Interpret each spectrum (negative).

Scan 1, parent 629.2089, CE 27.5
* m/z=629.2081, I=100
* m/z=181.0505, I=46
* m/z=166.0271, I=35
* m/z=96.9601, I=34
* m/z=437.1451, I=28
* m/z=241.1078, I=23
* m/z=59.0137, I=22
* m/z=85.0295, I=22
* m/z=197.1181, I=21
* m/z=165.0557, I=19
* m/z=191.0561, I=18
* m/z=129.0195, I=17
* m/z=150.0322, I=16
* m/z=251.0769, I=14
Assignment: Composition C28H37O16-; not identified further.
Peak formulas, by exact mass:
  59.0137 C2H3O2-
  85.0295 C4H5O2-
  129.0195 C5H5O4-
  150.0322 C8H6O3-•
  165.0557 C9H9O3-
  166.0271 C8H6O4-•
  181.0505 C9H9O4-
  191.0561 C7H11O6-
  197.1181 C11H17O3-
  241.1078 C12H17O5-
  251.0769 C9H15O8-
  437.1451 C21H25O10- (loss of C7H12O6)
  629.2081 C28H37O16- precursor

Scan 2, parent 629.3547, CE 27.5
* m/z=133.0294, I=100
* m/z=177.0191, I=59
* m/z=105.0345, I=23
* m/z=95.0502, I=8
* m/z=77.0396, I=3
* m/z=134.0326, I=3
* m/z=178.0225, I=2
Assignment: No confident match or formula.

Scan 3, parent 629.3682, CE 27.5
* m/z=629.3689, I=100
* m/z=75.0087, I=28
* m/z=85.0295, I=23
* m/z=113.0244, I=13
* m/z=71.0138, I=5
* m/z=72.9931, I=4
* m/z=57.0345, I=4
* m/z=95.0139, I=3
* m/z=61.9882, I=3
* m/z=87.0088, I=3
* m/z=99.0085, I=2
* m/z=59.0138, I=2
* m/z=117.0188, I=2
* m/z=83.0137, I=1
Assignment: Likely formula C36H54O9 ([M-H]-, ion C36H53O9-).
Peak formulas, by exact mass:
  57.0345 C3H5O-
  59.0138 C2H3O2-
  71.0138 C3H3O2-
  72.9931 C2HO3-
  75.0087 C2H3O3-
  83.0137 C4H3O2-
  85.0295 C4H5O2-
  87.0088 C3H3O3-
  95.0139 C5H3O2-
  99.0085 C4H3O3-
  113.0244 C5H5O3-
  117.0188 C4H5O4-
  629.3689 C36H53O9- precursor

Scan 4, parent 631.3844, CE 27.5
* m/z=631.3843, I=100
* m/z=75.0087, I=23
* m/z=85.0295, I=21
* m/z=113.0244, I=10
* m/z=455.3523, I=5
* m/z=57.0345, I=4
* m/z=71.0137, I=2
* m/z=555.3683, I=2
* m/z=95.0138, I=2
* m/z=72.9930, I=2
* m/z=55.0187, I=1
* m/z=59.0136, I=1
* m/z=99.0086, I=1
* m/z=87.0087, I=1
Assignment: Calenduloside E, C36H56O9, [M-H]-, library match (level 2). SMILES CC1(C)CCC2(C(=O)O)CCC3(C)C(=CCC4C5(C)CCC(OC6OC(C(=O)O)C(O)C(O)C6O)C(C)(C)C5CCC43C)C2C1 Isomers are not excluded.
Peak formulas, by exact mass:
  55.0187 C3H3O-
  57.0345 C3H5O-
  59.0136 C2H3O2-
  71.0137 C3H3O2-
  72.9930 C2HO3-
  75.0087 C2H3O3-
  85.0295 C4H5O2-
  87.0087 C3H3O3-
  95.0138 C5H3O2-
  99.0086 C4H3O3-
  113.0244 C5H5O3-
  631.3843 C36H55O9- precursor

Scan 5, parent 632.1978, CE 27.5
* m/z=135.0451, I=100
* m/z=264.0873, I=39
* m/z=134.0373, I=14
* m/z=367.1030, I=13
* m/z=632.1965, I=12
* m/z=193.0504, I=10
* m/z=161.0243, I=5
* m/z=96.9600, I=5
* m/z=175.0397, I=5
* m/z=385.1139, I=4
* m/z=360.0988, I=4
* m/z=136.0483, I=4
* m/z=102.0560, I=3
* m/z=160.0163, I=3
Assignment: Unassigned.

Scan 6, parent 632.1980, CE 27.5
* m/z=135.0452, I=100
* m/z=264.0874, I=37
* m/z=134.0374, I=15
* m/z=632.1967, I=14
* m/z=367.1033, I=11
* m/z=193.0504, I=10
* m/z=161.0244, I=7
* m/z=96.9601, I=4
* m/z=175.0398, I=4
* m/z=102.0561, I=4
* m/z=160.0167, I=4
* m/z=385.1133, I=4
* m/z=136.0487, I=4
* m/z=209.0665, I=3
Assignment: Not annotated.

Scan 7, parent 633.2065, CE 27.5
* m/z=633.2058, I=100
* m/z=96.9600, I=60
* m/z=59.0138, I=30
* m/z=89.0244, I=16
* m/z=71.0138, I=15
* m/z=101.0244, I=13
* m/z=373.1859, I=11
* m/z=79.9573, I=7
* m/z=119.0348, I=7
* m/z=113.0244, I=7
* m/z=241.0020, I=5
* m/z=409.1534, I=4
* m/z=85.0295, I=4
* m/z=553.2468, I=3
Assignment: Likely formula C24H42O17S ([M-H]-, ion C24H41O17S-).
Peak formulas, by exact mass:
  59.0138 C2H3O2-
  71.0138 C3H3O2-
  85.0295 C4H5O2-
  89.0244 C3H5O3-
  96.9600 HO4S-
  101.0244 C4H5O3-
  113.0244 C5H5O3-
  119.0348 C4H7O4-
  241.0020 C6H9O8S-
  373.1859 C22H29O3S-
  409.1534 C17H29O9S-
  633.2058 C24H41O17S- precursor

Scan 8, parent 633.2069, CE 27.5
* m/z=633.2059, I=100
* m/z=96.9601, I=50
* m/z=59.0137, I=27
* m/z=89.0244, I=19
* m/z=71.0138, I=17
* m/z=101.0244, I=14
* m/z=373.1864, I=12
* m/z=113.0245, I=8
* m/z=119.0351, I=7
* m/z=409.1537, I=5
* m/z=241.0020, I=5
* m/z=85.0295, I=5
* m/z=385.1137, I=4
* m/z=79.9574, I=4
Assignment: Likely formula C24H42O17S ([M-H]-, ion C24H41O17S-).
Peak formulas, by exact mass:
  59.0137 C2H3O2-
  71.0138 C3H3O2-
  85.0295 C4H5O2-
  89.0244 C3H5O3-
  96.9601 HO4S-
  101.0244 C4H5O3-
  113.0245 C5H5O3-
  119.0351 C4H7O4-
  241.0020 C6H9O8S-
  373.1864 C18H29O8-
  409.1537 C17H29O9S-
  633.2059 C24H41O17S- precursor

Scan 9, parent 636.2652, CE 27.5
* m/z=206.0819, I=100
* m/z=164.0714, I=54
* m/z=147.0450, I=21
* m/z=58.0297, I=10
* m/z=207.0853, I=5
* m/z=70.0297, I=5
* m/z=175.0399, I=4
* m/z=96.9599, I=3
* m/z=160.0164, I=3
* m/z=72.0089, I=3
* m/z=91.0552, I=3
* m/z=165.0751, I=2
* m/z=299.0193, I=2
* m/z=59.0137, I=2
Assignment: No annotation.

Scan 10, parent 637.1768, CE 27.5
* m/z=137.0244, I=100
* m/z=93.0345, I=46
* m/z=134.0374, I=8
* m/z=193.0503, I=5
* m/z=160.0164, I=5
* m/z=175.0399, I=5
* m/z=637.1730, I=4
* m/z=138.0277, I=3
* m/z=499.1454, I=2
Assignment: Likely formula C29H34O16 ([M-H]-, ion C29H33O16-).
Peak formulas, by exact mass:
  93.0345 C6H5O-
  137.0244 C7H5O3-
  175.0399 C10H7O3-
  193.0503 C10H9O4-
  637.1730 C29H33O16- precursor

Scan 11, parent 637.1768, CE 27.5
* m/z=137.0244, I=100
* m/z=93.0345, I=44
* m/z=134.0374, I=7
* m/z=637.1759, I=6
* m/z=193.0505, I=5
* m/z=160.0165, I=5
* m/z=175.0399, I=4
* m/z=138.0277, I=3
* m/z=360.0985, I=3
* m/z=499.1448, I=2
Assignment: Likely formula C29H34O16 ([M-H]-, ion C29H33O16-).
Peak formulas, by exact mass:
  93.0345 C6H5O-
  137.0244 C7H5O3-
  175.0399 C10H7O3-
  193.0505 C10H9O4-
  637.1759 C29H33O16- precursor

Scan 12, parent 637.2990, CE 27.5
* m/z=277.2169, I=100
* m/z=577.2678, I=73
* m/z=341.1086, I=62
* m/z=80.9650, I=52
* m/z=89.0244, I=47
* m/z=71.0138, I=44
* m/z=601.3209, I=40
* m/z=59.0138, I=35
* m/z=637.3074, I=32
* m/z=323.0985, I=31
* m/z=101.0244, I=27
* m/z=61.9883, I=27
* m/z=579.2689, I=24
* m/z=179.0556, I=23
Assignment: Composition C30H50ClO12-; not identified further.
Peak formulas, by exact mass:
  59.0138 C2H3O2-
  71.0138 C3H3O2-
  89.0244 C3H5O3-
  101.0244 C4H5O3-
  179.0556 C6H11O6-
  277.2169 C18H29O2-
  323.0985 C12H19O10-
  341.1086 C12H21O11-
  637.3074 C30H50ClO12- precursor

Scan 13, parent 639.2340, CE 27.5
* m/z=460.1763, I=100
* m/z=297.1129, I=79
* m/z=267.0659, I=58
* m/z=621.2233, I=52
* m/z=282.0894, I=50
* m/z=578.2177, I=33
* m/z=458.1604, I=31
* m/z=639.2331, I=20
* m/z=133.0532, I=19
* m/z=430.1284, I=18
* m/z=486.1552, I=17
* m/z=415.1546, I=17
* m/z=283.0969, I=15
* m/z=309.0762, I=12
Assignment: Likely formula C36H36N2O9 ([M-H]-, ion C36H35N2O9-).
Peak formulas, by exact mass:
  133.0532 C8H7NO-•
  267.0659 C16H11O4-
  282.0894 C17H14O4-•
  297.1129 C18H17O4-
  415.1546 C26H23O5-
  430.1284 C22H22O9-•
  458.1604 C27H24NO6- (loss of C9H11NO3)
  460.1763 C27H26NO6- (loss of C9H9NO3)
  486.1552 C28H24NO7- (loss of C8H11NO2)
  639.2331 C36H35N2O9- precursor

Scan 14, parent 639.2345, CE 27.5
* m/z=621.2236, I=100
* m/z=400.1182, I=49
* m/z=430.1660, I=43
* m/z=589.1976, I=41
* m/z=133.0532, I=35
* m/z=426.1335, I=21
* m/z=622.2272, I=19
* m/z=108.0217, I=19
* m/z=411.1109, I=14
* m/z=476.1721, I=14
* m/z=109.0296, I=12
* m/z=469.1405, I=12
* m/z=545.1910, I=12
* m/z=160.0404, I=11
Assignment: Level 4: C34H38F2N2O6S | [M-H]-.
Peak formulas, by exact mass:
  108.0217 C6H4O2-•
  109.0296 C6H5O2-
  133.0532 C8H7NO-•
  160.0404 C9H6NO2-
  400.1182 C25H19FNOS-
  589.1976 C33H31F2N2O4S- (loss of CH6O2)
  621.2236 C34H35F2N2O5S- (loss of H2O)

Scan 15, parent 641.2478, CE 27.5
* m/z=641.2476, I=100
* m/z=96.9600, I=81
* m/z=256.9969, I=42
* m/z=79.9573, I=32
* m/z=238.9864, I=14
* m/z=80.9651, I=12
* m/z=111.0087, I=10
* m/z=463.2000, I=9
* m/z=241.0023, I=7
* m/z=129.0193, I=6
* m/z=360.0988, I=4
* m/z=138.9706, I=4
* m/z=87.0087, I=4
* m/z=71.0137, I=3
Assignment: No confident match or formula.

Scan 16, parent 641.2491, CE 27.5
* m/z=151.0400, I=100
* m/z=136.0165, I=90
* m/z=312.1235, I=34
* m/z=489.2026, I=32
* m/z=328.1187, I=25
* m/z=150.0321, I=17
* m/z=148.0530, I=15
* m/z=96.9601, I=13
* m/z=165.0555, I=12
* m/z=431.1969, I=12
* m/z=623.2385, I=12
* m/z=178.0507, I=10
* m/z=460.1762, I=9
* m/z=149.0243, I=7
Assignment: Composition C36H37N2O9-; not identified further.
Peak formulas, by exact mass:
  136.0165 C7H4O3-•
  148.0530 C9H8O2-•
  149.0243 C8H5O3-
  150.0321 C8H6O3-•
  151.0400 C8H7O3-
  165.0555 C9H9O3-
  178.0507 C9H8NO3-
  328.1187 C18H18NO5-
  431.1969 C23H29NO7-•
  460.1762 C27H26NO6- (loss of C9H11NO3)
  489.2026 C28H29N2O6- (loss of C8H8O3)

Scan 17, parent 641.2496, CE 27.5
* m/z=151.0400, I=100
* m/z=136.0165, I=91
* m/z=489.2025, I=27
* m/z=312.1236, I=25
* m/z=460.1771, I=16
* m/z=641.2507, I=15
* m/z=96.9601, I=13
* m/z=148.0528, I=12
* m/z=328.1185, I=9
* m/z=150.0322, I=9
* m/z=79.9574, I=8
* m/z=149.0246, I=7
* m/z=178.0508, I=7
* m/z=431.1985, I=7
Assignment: Composition C36H37N2O9-; not identified further.
Peak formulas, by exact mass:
  136.0165 C7H4O3-•
  148.0528 C9H8O2-•
  149.0246 C8H5O3-
  151.0400 C8H7O3-
  178.0508 C9H8NO3-
  431.1985 C26H27N2O4-
  460.1771 C27H26NO6- (loss of C9H11NO3)
  489.2025 C28H29N2O6- (loss of C8H8O3)
  641.2507 C36H37N2O9- precursor

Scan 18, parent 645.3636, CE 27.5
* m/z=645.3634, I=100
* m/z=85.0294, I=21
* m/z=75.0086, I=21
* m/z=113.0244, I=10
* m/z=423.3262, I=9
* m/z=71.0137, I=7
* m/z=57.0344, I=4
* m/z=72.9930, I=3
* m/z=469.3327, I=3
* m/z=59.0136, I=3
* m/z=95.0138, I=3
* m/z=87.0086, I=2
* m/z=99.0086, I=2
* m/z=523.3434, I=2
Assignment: Likely formula C36H54O10 ([M-H]-, ion C36H53O10-).
Peak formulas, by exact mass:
  57.0344 C3H5O-
  59.0136 C2H3O2-
  71.0137 C3H3O2-
  72.9930 C2HO3-
  75.0086 C2H3O3-
  85.0294 C4H5O2-
  87.0086 C3H3O3-
  95.0138 C5H3O2-
  99.0086 C4H3O3-
  113.0244 C5H5O3-
  469.3327 C30H45O4- (loss of C6H8O6)
  523.3434 C33H47O5- (loss of C3H6O5)
  645.3634 C36H53O10- precursor

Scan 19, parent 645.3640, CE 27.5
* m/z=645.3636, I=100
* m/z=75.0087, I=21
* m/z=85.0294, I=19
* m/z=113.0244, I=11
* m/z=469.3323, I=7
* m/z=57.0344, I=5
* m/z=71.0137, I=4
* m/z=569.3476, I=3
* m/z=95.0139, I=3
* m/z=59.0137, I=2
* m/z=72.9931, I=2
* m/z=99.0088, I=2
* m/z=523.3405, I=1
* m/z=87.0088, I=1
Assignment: Likely formula C36H54O10 ([M-H]-, ion C36H53O10-).
Peak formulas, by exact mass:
  57.0344 C3H5O-
  59.0137 C2H3O2-
  71.0137 C3H3O2-
  72.9931 C2HO3-
  75.0087 C2H3O3-
  85.0294 C4H5O2-
  87.0088 C3H3O3-
  95.0139 C5H3O2-
  99.0088 C4H3O3-
  113.0244 C5H5O3-
  469.3323 C30H45O4- (loss of C6H8O6)
  645.3636 C36H53O10- precursor

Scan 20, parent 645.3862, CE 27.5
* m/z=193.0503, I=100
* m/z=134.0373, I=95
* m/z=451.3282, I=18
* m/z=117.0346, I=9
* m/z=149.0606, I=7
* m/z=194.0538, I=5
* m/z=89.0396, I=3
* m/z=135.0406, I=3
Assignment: Unknown.

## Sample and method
Organism listed for the study: Bassia scoparia
Mass spectrometer: Q Exactive
Title: Reference metabolome of Bassia scoparia, several tissues, redundant spectra removed
